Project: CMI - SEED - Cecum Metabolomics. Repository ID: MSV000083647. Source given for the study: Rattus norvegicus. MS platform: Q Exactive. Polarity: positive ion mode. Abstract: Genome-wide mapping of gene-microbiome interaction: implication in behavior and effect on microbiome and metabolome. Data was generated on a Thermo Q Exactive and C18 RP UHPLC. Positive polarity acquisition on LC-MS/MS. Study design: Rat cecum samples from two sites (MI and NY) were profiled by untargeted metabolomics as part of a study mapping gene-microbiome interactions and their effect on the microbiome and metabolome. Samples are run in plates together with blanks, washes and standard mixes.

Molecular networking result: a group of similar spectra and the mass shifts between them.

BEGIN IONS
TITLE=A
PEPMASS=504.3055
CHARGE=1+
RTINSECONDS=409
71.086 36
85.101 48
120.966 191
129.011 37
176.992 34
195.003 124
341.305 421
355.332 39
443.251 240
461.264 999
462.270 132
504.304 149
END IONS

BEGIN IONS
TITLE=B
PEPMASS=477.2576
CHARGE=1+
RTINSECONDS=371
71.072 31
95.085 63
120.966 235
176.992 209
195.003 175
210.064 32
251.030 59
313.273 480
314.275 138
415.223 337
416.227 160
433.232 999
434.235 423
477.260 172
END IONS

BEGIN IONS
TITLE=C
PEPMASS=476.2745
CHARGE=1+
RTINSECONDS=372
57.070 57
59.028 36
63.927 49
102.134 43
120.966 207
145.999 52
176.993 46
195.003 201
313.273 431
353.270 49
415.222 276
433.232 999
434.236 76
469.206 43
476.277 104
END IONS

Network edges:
A = C +C2H4 (28.031)
B = C +O -HN (0.983)

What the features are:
C: LPE 16:0, C21H44NO7P, [M+Na]+ (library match).
A: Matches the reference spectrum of LPE 18:0: C23H48NO7P, ion [M+Na]+.
B: Likely formula C21H43O8P ([M+Na]+, ion C21H43NaO8P+). Likely class: Glycerophospholipids. Another ion of the same compound would help confirm this.
